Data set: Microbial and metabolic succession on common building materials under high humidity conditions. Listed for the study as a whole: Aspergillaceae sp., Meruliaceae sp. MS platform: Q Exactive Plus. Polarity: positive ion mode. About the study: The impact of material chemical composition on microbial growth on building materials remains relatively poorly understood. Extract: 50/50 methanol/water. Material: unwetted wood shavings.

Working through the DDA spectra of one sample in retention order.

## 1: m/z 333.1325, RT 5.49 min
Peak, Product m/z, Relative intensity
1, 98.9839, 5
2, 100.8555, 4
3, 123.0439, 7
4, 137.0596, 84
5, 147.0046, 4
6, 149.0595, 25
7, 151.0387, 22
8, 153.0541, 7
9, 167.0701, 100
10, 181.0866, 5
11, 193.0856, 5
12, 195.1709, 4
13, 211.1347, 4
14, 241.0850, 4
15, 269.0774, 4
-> Ion formula C18H21O6+; adduct and structure open.
Fragment ions: 123.0439 C7H7O2+ | 137.0596 C8H9O2+ | 149.0595 C9H9O2+ | 151.0387 C8H7O3+ | 153.0541 C8H9O3+ | 167.0701 C9H11O3+ | 181.0866 C10H13O3+ | 193.0856 C11H13O3+ | 241.0850 C15H13O3+

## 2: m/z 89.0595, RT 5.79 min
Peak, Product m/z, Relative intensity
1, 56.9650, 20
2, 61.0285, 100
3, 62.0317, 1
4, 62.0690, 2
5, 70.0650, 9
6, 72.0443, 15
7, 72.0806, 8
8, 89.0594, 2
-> Ion formula C4H9O2+; adduct and structure open. Possibly formed in the source.
Fragment ions: 61.0285 C2H5O2+ | 89.0594 C4H9O2+ precursor

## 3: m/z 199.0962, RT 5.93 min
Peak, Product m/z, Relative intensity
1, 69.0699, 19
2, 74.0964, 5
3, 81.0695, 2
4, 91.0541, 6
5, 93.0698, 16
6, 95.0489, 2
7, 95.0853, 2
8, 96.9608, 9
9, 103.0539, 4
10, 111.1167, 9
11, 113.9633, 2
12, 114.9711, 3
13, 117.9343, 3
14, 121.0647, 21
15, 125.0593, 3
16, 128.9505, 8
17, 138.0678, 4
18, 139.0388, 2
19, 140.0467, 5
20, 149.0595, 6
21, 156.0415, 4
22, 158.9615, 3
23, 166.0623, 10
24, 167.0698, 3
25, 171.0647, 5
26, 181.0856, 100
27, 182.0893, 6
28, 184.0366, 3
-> C10H15O4+; most likely C10H14O4 as [M+H]+. No structure assigned. Likely class: Phenols.
Fragment ions: 69.0699 C5H9+ | 91.0541 C7H7+ | 93.0698 C7H9+ | 111.1167 C8H15+ | 121.0647 C8H9O+ | 149.0595 C9H9O2+ | 166.0623 C9H10O3+• | 171.0647 C8H11O4+ | 181.0856 C10H13O3+

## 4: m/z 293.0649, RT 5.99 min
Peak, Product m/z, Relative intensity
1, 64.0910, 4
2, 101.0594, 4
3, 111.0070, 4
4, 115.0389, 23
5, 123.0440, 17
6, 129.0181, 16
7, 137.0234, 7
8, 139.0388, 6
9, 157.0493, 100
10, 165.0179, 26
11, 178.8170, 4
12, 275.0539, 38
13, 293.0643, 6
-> Ion formula probably C14H13O7+.
Fragment ions: 115.0389 C5H7O3+ | 123.0440 C7H7O2+ | 129.0181 C5H5O4+ | 137.0234 C7H5O3+ | 139.0388 C7H7O3+ | 157.0493 C7H9O4+ | 165.0179 C8H5O4+ | 275.0539 C14H11O6+ | 293.0643 C14H13O7+ precursor

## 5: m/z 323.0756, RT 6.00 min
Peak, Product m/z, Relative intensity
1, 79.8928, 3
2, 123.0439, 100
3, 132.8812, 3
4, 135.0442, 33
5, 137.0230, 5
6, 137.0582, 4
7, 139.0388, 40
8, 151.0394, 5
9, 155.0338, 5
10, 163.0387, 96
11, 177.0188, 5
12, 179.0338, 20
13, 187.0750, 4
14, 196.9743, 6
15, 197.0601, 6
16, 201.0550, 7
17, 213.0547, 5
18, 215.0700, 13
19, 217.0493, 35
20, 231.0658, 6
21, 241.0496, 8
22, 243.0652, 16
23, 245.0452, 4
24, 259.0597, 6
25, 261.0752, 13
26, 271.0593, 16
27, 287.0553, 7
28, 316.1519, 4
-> C15H15O8+; most likely C15H14O8 as [M+H]+. No structure assigned.
Fragment ions: 123.0439 C7H7O2+ | 135.0442 C8H7O2+ | 137.0230 C7H5O3+ | 139.0388 C7H7O3+ | 151.0394 C8H7O3+ | 155.0338 C7H7O4+ | 163.0387 C9H7O3+ | 177.0188 C9H5O4+ | 179.0338 C9H7O4+ | 187.0750 C12H11O2+ | 197.0601 C13H9O2+ | 201.0550 C12H9O3+ | 213.0547 C13H9O3+ | 215.0700 C13H11O3+ | 217.0493 C12H9O4+ | 231.0658 C13H11O4+ | 241.0496 C14H9O4+ | 243.0652 C14H11O4+ | 259.0597 C14H11O5+ | 261.0752 C14H13O5+ | 287.0553 C15H11O6+
Possible structures for C15H14O8 [M+H]+ (probability): O=C1C2C(=CC(O)=CC2O)OC(c2ccc(O)c(O)c2)C1(O)O (7%) | Leucodelphinidin, Oc1cc(O)c2c(c1)OC(c1cc(O)c(O)c(O)c1)C(O)C2O (3%) | none of these (90%)

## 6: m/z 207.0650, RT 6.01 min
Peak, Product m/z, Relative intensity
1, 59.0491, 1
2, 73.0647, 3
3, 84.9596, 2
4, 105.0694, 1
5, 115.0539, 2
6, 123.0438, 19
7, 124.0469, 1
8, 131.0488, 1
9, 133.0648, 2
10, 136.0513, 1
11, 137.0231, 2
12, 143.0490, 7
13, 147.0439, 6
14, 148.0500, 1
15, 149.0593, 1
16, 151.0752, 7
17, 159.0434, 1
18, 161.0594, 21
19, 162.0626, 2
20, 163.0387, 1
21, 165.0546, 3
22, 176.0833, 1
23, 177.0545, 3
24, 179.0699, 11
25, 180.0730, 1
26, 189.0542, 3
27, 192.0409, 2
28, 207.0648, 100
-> Ion formula C11H11O4+; adduct and structure open.
Fragment ions: 105.0694 C8H9+ | 115.0539 C9H7+ | 123.0438 C7H7O2+ | 133.0648 C9H9O+ | 137.0231 C7H5O3+ | 143.0490 C10H7O+ | 147.0439 C9H7O2+ | 149.0593 C9H9O2+ | 151.0752 C9H11O2+ | 161.0594 C10H9O2+ | 163.0387 C9H7O3+ | 165.0546 C9H9O3+ | 177.0545 C10H9O3+ | 179.0699 C10H11O3+ | 189.0542 C11H9O3+ | 192.0409 C10H8O4+• | 207.0648 C11H11O4+ precursor

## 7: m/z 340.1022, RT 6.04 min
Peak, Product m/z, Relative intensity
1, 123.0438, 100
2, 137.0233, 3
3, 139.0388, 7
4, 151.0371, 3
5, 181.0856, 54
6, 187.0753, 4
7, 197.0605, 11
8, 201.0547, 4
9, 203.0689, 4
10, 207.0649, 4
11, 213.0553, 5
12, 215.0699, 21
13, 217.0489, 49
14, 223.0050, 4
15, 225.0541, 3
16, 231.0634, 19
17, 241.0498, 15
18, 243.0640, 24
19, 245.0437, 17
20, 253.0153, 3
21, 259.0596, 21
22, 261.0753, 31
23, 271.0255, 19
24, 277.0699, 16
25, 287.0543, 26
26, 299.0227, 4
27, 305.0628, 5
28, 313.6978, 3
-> C15H18NO8+; most likely C15H14O8 as [M+NH4]+. No structure assigned.
Fragment ions: 123.0438 C7H7O2+ | 139.0388 C7H7O3+ | 181.0856 C10H13O3+ | 201.0547 C12H9O3+ | 215.0699 C13H11O3+ | 217.0489 C12H9O4+ | 241.0498 C14H9O4+ | 243.0640 C14H11O4+ | 245.0437 C13H9O5+ | 259.0596 C14H11O5+ | 261.0753 C14H13O5+ | 277.0699 C14H13O6+ | 287.0543 C15H11O6+

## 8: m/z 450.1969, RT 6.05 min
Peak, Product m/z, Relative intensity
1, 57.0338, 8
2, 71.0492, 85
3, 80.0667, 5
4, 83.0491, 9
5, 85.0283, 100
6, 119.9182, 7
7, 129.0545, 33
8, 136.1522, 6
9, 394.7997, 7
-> C19H32NO11+; most likely C19H28O11 as [M+NH4]+. No structure assigned.
Fragment ions: 57.0338 C3H5O+ | 71.0492 C4H7O+ | 83.0491 C5H7O+ | 85.0283 C4H5O2+ | 129.0545 C6H9O3+
Possible structures for C19H28O11 [M+NH4]+ (probability): COc1ccc(OC2OC(CO)C(O)C(O)C2OC2OC(C)C(O)C(O)C2O)cc1 (7%) | COc1ccc(OC2OC(COC3OC(C)C(O)C(O)C3O)C(O)C(O)C2O)cc1 (in silico) (4%) | none of these (89%)

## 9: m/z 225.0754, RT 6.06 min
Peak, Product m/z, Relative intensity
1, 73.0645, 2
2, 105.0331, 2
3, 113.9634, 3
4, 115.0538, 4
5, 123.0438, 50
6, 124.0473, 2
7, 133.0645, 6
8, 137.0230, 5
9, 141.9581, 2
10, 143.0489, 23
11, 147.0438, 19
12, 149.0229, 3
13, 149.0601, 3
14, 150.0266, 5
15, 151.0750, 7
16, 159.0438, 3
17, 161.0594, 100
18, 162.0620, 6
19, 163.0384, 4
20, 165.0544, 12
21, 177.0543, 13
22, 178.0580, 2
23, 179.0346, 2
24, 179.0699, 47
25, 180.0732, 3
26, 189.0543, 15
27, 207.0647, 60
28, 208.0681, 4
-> Ion formula C11H13O5+; adduct and structure open.
Fragment ions: 115.0538 C9H7+ | 123.0438 C7H7O2+ | 133.0645 C9H9O+ | 137.0230 C7H5O3+ | 143.0489 C10H7O+ | 147.0438 C9H7O2+ | 151.0750 C9H11O2+ | 161.0594 C10H9O2+ | 165.0544 C9H9O3+ | 177.0543 C10H9O3+ | 179.0699 C10H11O3+ | 189.0543 C11H9O3+ | 207.0647 C11H11O4+

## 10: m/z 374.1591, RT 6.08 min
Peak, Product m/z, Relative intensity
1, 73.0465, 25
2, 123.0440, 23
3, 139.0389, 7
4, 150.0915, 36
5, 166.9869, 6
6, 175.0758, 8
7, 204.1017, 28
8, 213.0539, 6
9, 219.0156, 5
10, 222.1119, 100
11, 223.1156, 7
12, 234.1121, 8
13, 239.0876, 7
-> Ion formula probably C20H24NO6+.
Fragment ions: 123.0440 C7H7O2+ | 139.0389 C7H7O3+ | 150.0915 C9H12NO+ | 175.0758 C11H11O2+ | 204.1017 C12H14NO2+ | 213.0539 C13H9O3+ | 222.1119 C12H16NO3+ | 234.1121 C13H16NO3+

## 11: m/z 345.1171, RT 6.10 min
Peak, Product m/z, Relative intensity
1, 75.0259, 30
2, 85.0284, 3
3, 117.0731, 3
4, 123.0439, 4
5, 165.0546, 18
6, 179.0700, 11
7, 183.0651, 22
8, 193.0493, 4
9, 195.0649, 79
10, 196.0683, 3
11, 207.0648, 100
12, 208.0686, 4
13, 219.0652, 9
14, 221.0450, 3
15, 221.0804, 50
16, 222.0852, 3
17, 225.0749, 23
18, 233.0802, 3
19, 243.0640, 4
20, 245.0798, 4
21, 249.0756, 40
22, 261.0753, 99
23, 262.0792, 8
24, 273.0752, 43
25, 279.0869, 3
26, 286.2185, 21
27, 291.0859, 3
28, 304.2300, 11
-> C15H21O9+; most likely C15H20O9 as [M+H]+. No structure assigned. Likely class: Organooxygen compounds.
Fragment ions: 165.0546 C9H9O3+ | 179.0700 C10H11O3+ | 183.0651 C9H11O4+ | 193.0493 C10H9O4+ | 195.0649 C10H11O4+ | 207.0648 C11H11O4+ | 219.0652 C12H11O4+ | 221.0804 C12H13O4+ | 225.0749 C11H13O5+ | 249.0756 C13H13O5+ | 261.0753 C14H13O5+ | 273.0752 C15H13O5+
Possible structures for C15H20O9 [M+H]+ (probability): COc1cc(O)c(C(C)=O)c(O)c1C1OC(CO)C(O)C(O)C1O (in silico) (13%) | COc1cc(O)c(C2OC(CO)C(O)C(O)C2O)c(O)c1C(C)=O (in silico) (7%) | none of these (80%)

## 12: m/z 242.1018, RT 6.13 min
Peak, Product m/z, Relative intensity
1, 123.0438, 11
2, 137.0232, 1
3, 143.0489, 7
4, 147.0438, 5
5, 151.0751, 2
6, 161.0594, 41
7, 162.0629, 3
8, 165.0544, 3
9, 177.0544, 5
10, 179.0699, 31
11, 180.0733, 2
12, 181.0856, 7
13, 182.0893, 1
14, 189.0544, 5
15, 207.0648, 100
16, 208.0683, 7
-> C11H16NO5+; most likely C11H12O5 as [M+NH4]+. No structure assigned.
Fragment ions: 123.0438 C7H7O2+ | 143.0489 C10H7O+ | 147.0438 C9H7O2+ | 161.0594 C10H9O2+ | 177.0544 C10H9O3+ | 179.0699 C10H11O3+ | 181.0856 C10H13O3+ | 189.0544 C11H9O3+ | 207.0648 C11H11O4+
Possible structures for C11H12O5 [M+NH4]+ (probability): 5-(3,4-dihydroxyphenyl)-4-oxopentanoic acid, O=C(O)CCC(=O)Cc1ccc(O)c(O)c1 (6%) | O=C1CCC(Cc2cc(O)c(O)c(O)c2)O1 (4%) | none of these (90%)

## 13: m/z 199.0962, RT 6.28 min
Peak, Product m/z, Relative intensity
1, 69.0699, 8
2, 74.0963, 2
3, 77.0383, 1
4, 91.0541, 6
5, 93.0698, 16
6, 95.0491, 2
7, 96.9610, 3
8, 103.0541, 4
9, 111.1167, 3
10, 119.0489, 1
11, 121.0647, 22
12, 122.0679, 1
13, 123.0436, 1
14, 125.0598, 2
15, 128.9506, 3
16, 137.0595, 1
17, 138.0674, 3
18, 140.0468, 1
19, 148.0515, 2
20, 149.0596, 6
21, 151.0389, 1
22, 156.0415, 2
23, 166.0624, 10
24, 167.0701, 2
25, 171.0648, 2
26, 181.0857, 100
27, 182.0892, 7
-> C10H15O4+; most likely C10H14O4 as [M+H]+. No structure assigned. Likely class: Phenols.
Fragment ions: 69.0699 C5H9+ | 91.0541 C7H7+ | 93.0698 C7H9+ | 121.0647 C8H9O+ | 149.0596 C9H9O2+ | 181.0857 C10H13O3+

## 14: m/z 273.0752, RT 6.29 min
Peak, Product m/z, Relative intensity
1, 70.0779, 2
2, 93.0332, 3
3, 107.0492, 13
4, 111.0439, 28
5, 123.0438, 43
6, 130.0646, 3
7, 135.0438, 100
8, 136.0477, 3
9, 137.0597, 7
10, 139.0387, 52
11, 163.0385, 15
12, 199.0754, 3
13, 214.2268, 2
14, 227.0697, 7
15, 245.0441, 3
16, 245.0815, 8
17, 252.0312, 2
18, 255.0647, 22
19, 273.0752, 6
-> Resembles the [M+H]+ spectrum of Dihydrodaidzein (O=C1c2ccc(O)cc2OCC1c1ccc(O)cc1, m/z 257.0808); the precursor differs by +O. Likely C15H12O5, observed as [M+H]+. Most simply an extra oxygen (hydroxylated or oxidized form), position undetermined. The scaffold is a hypothesis.
Fragment ions: 93.0332 C6H5O+ | 107.0492 C7H7O+ | 111.0439 C6H7O2+ | 123.0438 C7H7O2+ | 135.0438 C8H7O2+ | 137.0597 C8H9O2+ | 139.0387 C7H7O3+ | 163.0385 C9H7O3+ | 199.0754 C13H11O2+ | 227.0697 C14H11O3+ | 245.0815 C14H13O4+ | 255.0647 C15H11O4+ | 273.0752 C15H13O5+ precursor

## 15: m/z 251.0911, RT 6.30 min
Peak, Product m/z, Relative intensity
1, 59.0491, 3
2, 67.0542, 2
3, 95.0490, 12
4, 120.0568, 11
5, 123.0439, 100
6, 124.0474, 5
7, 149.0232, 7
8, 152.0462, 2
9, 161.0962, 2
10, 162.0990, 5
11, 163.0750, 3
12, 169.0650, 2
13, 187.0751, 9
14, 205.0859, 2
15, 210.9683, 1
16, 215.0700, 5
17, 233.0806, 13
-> C13H15O5+; most likely C13H14O5 as [M+H]+. No structure assigned.
Fragment ions: 95.0490 C6H7O+ | 120.0568 C8H8O+• | 123.0439 C7H7O2+ | 149.0232 C8H5O3+ | 187.0751 C12H11O2+ | 215.0700 C13H11O3+ | 233.0806 C13H13O4+

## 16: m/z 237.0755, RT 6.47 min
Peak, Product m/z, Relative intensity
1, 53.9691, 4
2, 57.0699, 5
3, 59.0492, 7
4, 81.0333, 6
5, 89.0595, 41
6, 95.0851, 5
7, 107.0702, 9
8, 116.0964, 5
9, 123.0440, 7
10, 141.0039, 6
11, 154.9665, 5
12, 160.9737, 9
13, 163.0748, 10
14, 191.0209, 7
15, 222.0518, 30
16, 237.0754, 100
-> Ion formula probably C12H13O5+.
Fragment ions: 57.0699 C4H9+ | 59.0492 C3H7O+ | 81.0333 C5H5O+ | 89.0595 C4H9O2+ | 123.0440 C7H7O2+ | 163.0748 C10H11O2+ | 222.0518 C11H10O5+• | 237.0754 C12H13O5+ precursor
Possible structures for C12H12O5 [M+H]+ (probability): 2,3,5-trimethoxychromen-4-one, COc1oc2cccc(OC)c2c(=O)c1OC (13%) | 4,5-dihydroxy-7-methoxy-3,6-dimethylchromen-2-one, COc1cc2oc(=O)c(C)c(O)c2c(O)c1C (5%) | Stellatin, COc1cc2oc(C)cc(=O)c2c(O)c1OC (5%) | none of these (77%)

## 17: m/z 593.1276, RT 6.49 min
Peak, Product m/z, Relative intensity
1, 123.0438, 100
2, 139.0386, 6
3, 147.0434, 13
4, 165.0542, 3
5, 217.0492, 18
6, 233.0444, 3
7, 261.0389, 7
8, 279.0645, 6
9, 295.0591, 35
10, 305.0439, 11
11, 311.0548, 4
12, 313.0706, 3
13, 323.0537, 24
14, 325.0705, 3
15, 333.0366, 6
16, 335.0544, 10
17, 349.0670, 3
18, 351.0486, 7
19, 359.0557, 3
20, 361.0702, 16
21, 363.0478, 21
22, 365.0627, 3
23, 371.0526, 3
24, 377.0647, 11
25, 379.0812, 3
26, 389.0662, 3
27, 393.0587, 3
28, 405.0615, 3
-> Ion formula C30H25O13+; adduct and structure open.
Fragment ions: 123.0438 C7H7O2+ | 139.0386 C7H7O3+ | 147.0434 C9H7O2+ | 217.0492 C12H9O4+ | 261.0389 C13H9O6+ | 279.0645 C17H11O4+ | 295.0591 C17H11O5+ | 323.0537 C18H11O6+ | 335.0544 C19H11O6+ | 351.0486 C19H11O7+ | 361.0702 C21H13O6+ | 363.0478 C20H11O7+ | 377.0647 C21H13O7+

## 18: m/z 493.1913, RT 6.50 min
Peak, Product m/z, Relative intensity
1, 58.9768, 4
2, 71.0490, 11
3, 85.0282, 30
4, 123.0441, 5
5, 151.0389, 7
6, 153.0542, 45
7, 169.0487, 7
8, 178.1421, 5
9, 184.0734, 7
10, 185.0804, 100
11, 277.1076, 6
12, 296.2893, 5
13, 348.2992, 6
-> Ion formula C21H33O13+; adduct and structure open. Likely class: Organooxygen compounds.
Fragment ions: 71.0490 C4H7O+ | 85.0282 C4H5O2+ | 123.0441 C7H7O2+ | 151.0389 C8H7O3+ | 153.0542 C8H9O3+ | 169.0487 C8H9O4+ | 185.0804 C9H13O4+

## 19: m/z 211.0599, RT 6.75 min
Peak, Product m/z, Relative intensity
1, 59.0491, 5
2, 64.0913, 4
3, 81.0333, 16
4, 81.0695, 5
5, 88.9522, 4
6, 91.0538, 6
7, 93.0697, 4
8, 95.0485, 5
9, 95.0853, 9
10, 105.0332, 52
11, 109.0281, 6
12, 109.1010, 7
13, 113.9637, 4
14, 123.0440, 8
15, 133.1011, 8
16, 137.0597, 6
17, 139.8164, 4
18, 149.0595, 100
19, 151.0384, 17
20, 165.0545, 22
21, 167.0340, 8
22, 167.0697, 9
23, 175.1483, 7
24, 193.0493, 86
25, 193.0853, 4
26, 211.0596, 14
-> Ion formula C10H11O5+; adduct and structure open.
Fragment ions: 59.0491 C3H7O+ | 81.0333 C5H5O+ | 81.0695 C6H9+ | 91.0538 C7H7+ | 93.0697 C7H9+ | 95.0485 C6H7O+ | 95.0853 C7H11+ | 105.0332 C7H5O+ | 109.0281 C6H5O2+ | 123.0440 C7H7O2+ | 137.0597 C8H9O2+ | 149.0595 C9H9O2+ | 151.0384 C8H7O3+ | 165.0545 C9H9O3+ | 167.0340 C8H7O4+ | 167.0697 C9H11O3+ | 193.0493 C10H9O4+ | 211.0596 C10H11O5+ precursor

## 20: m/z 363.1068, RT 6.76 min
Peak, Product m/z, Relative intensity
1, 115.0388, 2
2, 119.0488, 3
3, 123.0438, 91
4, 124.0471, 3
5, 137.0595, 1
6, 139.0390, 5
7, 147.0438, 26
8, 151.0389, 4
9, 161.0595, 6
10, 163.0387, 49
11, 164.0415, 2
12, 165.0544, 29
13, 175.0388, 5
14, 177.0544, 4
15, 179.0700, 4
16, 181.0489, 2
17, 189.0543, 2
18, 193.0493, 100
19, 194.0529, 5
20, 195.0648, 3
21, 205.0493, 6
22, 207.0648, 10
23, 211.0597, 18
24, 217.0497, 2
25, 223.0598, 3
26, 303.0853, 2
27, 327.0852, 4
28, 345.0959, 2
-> Ion formula C18H19O8+; adduct and structure open.
Fragment ions: 123.0438 C7H7O2+ | 139.0390 C7H7O3+ | 147.0438 C9H7O2+ | 161.0595 C10H9O2+ | 163.0387 C9H7O3+ | 165.0544 C9H9O3+ | 175.0388 C10H7O3+ | 177.0544 C10H9O3+ | 193.0493 C10H9O4+ | 205.0493 C11H9O4+ | 207.0648 C11H11O4+ | 211.0597 C10H11O5+ | 327.0852 C18H15O6+
